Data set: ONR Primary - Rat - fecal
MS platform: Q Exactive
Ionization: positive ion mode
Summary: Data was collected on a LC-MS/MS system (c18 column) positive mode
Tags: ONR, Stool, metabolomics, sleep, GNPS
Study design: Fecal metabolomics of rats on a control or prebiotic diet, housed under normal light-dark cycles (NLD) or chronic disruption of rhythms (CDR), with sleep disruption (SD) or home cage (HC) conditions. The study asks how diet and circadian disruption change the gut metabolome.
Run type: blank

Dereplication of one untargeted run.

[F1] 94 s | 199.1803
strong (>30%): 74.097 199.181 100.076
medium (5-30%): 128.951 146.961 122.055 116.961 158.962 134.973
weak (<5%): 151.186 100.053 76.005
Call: C11H23N2O+; most likely C11H22N2O as [M+H]+. No structure assigned. Likely class: Organic carbonic acids and derivatives.
Fragment ions: 74.097: C4H12N+; 100.076: C5H10NO+; 199.181: C11H23N2O+ precursor

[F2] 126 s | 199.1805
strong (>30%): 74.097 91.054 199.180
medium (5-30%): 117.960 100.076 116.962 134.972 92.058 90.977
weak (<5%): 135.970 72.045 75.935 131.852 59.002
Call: C11H23N2O+; most likely C11H22N2O as [M+H]+. No structure assigned. Likely class: Organic carbonic acids and derivatives.
Possible structures for C11H22N2O [M+H]+ (probability): 3-cyclohexyl-1,1-diethylurea, CCN(CC)C(=O)NC1CCCCC1 0.21; something else 0.79
Fragment ions: 72.045: C3H6NO+; 74.097: C4H12N+; 91.054: C7H7+; 100.076: C5H10NO+; 199.180: C11H23N2O+ precursor

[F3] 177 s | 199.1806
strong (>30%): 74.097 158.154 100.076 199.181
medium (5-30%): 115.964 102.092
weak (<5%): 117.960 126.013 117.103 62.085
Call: The ion is C11H23N2O+. Likely class: Organic carbonic acids and derivatives.
Fragment ions: 74.097: C4H12N+; 100.076: C5H10NO+; 102.092: C5H12NO+; 158.154: C9H20NO+; 199.181: C11H23N2O+ precursor

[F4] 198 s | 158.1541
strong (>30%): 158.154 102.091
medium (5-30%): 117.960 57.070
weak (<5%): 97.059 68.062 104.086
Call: C9H20NO+; most likely C9H19NO as [M+H]+. No structure assigned.
Fragment ions: 57.070: C4H9+; 102.091: C5H12NO+; 158.154: C9H20NO+ precursor

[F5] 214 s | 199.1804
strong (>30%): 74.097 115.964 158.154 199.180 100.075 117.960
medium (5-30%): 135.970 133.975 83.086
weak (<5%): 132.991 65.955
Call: The ion is C11H23N2O+. Likely class: Organic carbonic acids and derivatives.
Fragment ions: 74.097: C4H12N+; 83.086: C6H11+; 100.075: C5H10NO+; 158.154: C9H20NO+; 199.180: C11H23N2O+ precursor

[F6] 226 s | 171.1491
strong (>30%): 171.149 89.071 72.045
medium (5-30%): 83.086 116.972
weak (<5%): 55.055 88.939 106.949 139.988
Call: C9H19N2O+; most likely C9H18N2O as [M+H]+. No structure assigned.
Possible structures for C9H18N2O [M+H]+ (probability): 3-Cyclohexyl-1,1-dimethylurea, CN(C)C(=O)NC1CCCCC1 0.26; something else 0.74
Fragment ions: 55.055: C4H7+; 72.045: C3H6NO+; 83.086: C6H11+; 89.071: C3H9N2O+; 171.149: C9H19N2O+ precursor

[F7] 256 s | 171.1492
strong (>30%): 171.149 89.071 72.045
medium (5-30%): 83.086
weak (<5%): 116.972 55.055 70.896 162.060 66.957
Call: C9H19N2O+; most likely C9H18N2O as [M+H]+. No structure assigned.
Possible structures for C9H18N2O [M+H]+ (probability): 3-Cyclohexyl-1,1-dimethylurea, CN(C)C(=O)NC1CCCCC1 0.14; something else 0.86
Fragment ions: 72.045: C3H6NO+; 83.086: C6H11+; 89.071: C3H9N2O+; 171.149: C9H19N2O+ precursor

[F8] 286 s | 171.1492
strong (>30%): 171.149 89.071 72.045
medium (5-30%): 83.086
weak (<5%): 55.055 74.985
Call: C9H19N2O+; most likely C9H18N2O as [M+H]+. No structure assigned.
Possible structures for C9H18N2O [M+H]+ (probability): 3-Cyclohexyl-1,1-dimethylurea, CN(C)C(=O)NC1CCCCC1 0.14; something else 0.86
Fragment ions: 55.055: C4H7+; 72.045: C3H6NO+; 83.086: C6H11+; 89.071: C3H9N2O+; 171.149: C9H19N2O+ precursor

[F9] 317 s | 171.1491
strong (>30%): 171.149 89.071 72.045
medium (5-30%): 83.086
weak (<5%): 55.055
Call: C9H19N2O+; most likely C9H18N2O as [M+H]+. No structure assigned.
Possible structures for C9H18N2O [M+H]+ (probability): 3-Cyclohexyl-1,1-dimethylurea, CN(C)C(=O)NC1CCCCC1 0.14; something else 0.86
Fragment ions: 72.045: C3H6NO+; 83.086: C6H11+; 89.071: C3H9N2O+; 171.149: C9H19N2O+ precursor

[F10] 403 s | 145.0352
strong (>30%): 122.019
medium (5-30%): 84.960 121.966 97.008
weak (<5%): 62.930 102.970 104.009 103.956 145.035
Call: Unknown.

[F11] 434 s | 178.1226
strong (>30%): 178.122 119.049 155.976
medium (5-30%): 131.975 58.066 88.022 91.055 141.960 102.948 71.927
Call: The ion is C11H16NO+.
Possible structures for C11H16NO [M]+ (probability): trimethyl(phenacyl)azanium, C[N+](C)(C)CC(=O)c1ccccc1 0.23; (3-formylphenyl)methyl-trimethylazanium, C[N+](C)(C)Cc1cccc(C=O)c1 0.18; (2-formylphenyl)methyl-trimethylazanium, C[N+](C)(C)Cc1ccccc1C=O 0.17; (4-formylphenyl)methyl-trimethylazanium, C[N+](C)(C)Cc1ccc(C=O)cc1 0.04; something else 0.38
Fragment ions: 58.066: C3H8N+; 91.055: C7H7+; 119.049: C8H7O+; 178.122: C11H16NO+ precursor

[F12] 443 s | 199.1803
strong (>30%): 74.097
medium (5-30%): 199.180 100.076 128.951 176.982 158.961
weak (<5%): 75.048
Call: C11H23N2O+; most likely C11H22N2O as [M+H]+. No structure assigned. Likely class: Organic carbonic acids and derivatives.
Possible structures for C11H22N2O [M+H]+ (probability): 3-cyclohexyl-1,1-diethylurea, CCN(CC)C(=O)NC1CCCCC1 0.10; something else 0.90
Fragment ions: 74.097: C4H12N+; 100.076: C5H10NO+; 199.180: C11H23N2O+ precursor

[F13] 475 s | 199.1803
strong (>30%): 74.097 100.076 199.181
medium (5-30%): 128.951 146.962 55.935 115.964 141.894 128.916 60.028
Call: C11H23N2O+; most likely C11H22N2O as [M+H]+. No structure assigned. Likely class: Organic carbonic acids and derivatives.
Possible structures for C11H22N2O [M+H]+ (probability): 3-cyclohexyl-1,1-diethylurea, CCN(CC)C(=O)NC1CCCCC1 0.10; something else 0.90
Fragment ions: 74.097: C4H12N+; 100.076: C5H10NO+; 199.181: C11H23N2O+ precursor

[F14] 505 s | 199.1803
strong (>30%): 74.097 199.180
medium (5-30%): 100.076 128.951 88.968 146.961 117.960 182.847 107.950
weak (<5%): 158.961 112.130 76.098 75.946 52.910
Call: C11H23N2O+; most likely C11H22N2O as [M+H]+. No structure assigned. Likely class: Organic carbonic acids and derivatives.
Possible structures for C11H22N2O [M+H]+ (probability): 3-cyclohexyl-1,1-diethylurea, CCN(CC)C(=O)NC1CCCCC1 0.10; something else 0.90
Fragment ions: 74.097: C4H12N+; 100.076: C5H10NO+; 199.180: C11H23N2O+ precursor

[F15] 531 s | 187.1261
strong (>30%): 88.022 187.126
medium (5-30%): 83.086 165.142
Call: C9H19N2S+; most likely C9H18N2S as [M+H]+. No structure assigned.
Fragment ions: 83.086: C6H11+; 88.022: C3H6NS+; 187.126: C9H19N2S+ precursor

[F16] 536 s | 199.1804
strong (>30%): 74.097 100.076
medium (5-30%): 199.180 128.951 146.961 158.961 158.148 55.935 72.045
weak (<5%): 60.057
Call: C11H23N2O+; most likely C11H22N2O as [M+H]+. No structure assigned.
Possible structures for C11H22N2O [M+H]+ (probability): 3-cyclohexyl-1,1-diethylurea, CCN(CC)C(=O)NC1CCCCC1 0.20; something else 0.80
Fragment ions: 72.045: C3H6NO+; 74.097: C4H12N+; 100.076: C5H10NO+; 199.180: C11H23N2O+ precursor

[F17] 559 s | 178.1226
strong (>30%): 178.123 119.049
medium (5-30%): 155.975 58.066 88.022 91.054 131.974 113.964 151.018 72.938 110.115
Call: The ion is C11H16NO+.
Possible structures for C11H16NO [M]+ (probability): (2-formylphenyl)methyl-trimethylazanium, C[N+](C)(C)Cc1ccccc1C=O 0.30; (3-formylphenyl)methyl-trimethylazanium, C[N+](C)(C)Cc1cccc(C=O)c1 0.27; trimethyl(phenacyl)azanium, C[N+](C)(C)CC(=O)c1ccccc1 0.10; (4-formylphenyl)methyl-trimethylazanium, C[N+](C)(C)Cc1ccc(C=O)cc1 0.08; something else 0.25
Fragment ions: 58.066: C3H8N+; 91.054: C7H7+; 119.049: C8H7O+; 178.123: C11H16NO+ precursor

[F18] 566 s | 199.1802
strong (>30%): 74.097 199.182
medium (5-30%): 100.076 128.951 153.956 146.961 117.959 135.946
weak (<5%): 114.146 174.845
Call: C11H23N2O+; most likely C11H22N2O as [M+H]+. No structure assigned. Likely class: Organic carbonic acids and derivatives.
Possible structures for C11H22N2O [M+H]+ (probability): 3-cyclohexyl-1,1-diethylurea, CCN(CC)C(=O)NC1CCCCC1 0.10; something else 0.90
Fragment ions: 74.097: C4H12N+; 100.076: C5H10NO+; 199.182: C11H23N2O+ precursor

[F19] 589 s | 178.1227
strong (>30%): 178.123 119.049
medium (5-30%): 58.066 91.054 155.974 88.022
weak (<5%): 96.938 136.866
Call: The ion is C11H16NO+.
Possible structures for C11H16NO [M]+ (probability): (3-formylphenyl)methyl-trimethylazanium, C[N+](C)(C)Cc1cccc(C=O)c1 0.18; (2-formylphenyl)methyl-trimethylazanium, C[N+](C)(C)Cc1ccccc1C=O 0.18; trimethyl(phenacyl)azanium, C[N+](C)(C)CC(=O)c1ccccc1 0.16; (4-formylphenyl)methyl-trimethylazanium, C[N+](C)(C)Cc1ccc(C=O)cc1 0.04; something else 0.44
Fragment ions: 58.066: C3H8N+; 91.054: C7H7+; 119.049: C8H7O+; 178.123: C11H16NO+ precursor

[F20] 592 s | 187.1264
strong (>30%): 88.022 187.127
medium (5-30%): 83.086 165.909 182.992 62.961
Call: C9H19N2S+; most likely C9H18N2S as [M+H]+. No structure assigned.
Fragment ions: 83.086: C6H11+; 88.022: C3H6NS+; 187.127: C9H19N2S+ precursor

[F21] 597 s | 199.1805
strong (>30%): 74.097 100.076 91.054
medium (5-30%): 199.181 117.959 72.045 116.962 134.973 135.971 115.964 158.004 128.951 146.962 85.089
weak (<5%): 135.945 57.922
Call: C11H23N2O+; most likely C11H22N2O as [M+H]+. No structure assigned. Likely class: Organic carbonic acids and derivatives.
Possible structures for C11H22N2O [M+H]+ (probability): 3-cyclohexyl-1,1-diethylurea, CCN(CC)C(=O)NC1CCCCC1 0.21; something else 0.79
Fragment ions: 72.045: C3H6NO+; 74.097: C4H12N+; 91.054: C7H7+; 100.076: C5H10NO+; 199.181: C11H23N2O+ precursor

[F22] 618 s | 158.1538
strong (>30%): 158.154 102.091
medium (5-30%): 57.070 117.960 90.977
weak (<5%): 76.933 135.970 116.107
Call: C9H20NO+; most likely C9H19NO as [M+H]+. No structure assigned.
Fragment ions: 57.070: C4H9+; 102.091: C5H12NO+; 158.154: C9H20NO+ precursor

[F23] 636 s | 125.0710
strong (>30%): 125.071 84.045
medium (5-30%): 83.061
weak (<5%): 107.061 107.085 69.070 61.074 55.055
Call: The ion is C6H9N2O+.
Fragment ions: 55.055: C4H7+; 69.070: C5H9+; 83.061: C4H7N2+; 84.045: C4H6NO+; 107.061: C6H7N2+; 125.071: C6H9N2O+ precursor

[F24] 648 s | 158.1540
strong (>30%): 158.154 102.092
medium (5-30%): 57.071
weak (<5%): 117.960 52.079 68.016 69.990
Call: C9H20NO+; most likely C9H19NO as [M+H]+. No structure assigned.
Fragment ions: 57.071: C4H9+; 102.092: C5H12NO+; 158.154: C9H20NO+ precursor

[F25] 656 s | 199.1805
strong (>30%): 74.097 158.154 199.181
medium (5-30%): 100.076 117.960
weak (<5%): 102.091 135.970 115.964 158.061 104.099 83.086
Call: The ion is C11H23N2O+. Likely class: Organic carbonic acids and derivatives.
Fragment ions: 74.097: C4H12N+; 100.076: C5H10NO+; 102.091: C5H12NO+; 158.154: C9H20NO+; 199.181: C11H23N2O+ precursor

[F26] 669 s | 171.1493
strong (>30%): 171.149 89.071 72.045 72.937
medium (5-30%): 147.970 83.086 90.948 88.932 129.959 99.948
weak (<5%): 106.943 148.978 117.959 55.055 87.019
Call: C9H19N2O+; most likely C9H18N2O as [M+H]+. No structure assigned.
Possible structures for C9H18N2O [M+H]+ (probability): 3-Cyclohexyl-1,1-dimethylurea, CN(C)C(=O)NC1CCCCC1 0.29; something else 0.71
Fragment ions: 72.045: C3H6NO+; 83.086: C6H11+; 89.071: C3H9N2O+; 171.149: C9H19N2O+ precursor

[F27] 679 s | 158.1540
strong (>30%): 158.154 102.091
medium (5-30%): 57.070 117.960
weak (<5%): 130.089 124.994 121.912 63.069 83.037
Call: C9H20NO+; most likely C9H19NO as [M+H]+. No structure assigned.
Fragment ions: 57.070: C4H9+; 102.091: C5H12NO+; 158.154: C9H20NO+ precursor

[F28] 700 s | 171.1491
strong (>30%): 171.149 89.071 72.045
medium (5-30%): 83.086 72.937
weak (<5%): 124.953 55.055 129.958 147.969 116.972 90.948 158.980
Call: C9H19N2O+; most likely C9H18N2O as [M+H]+. No structure assigned.
Possible structures for C9H18N2O [M+H]+ (probability): 3-Cyclohexyl-1,1-dimethylurea, CN(C)C(=O)NC1CCCCC1 0.29; something else 0.71
Fragment ions: 55.055: C4H7+; 72.045: C3H6NO+; 83.086: C6H11+; 89.071: C3H9N2O+; 171.149: C9H19N2O+ precursor

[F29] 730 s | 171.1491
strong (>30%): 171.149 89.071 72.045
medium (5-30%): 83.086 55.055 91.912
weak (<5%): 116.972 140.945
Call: C9H19N2O+; most likely C9H18N2O as [M+H]+. No structure assigned.
Possible structures for C9H18N2O [M+H]+ (probability): 3-Cyclohexyl-1,1-dimethylurea, CN(C)C(=O)NC1CCCCC1 0.14; something else 0.86
Fragment ions: 55.055: C4H7+; 72.045: C3H6NO+; 83.086: C6H11+; 89.071: C3H9N2O+; 171.149: C9H19N2O+ precursor
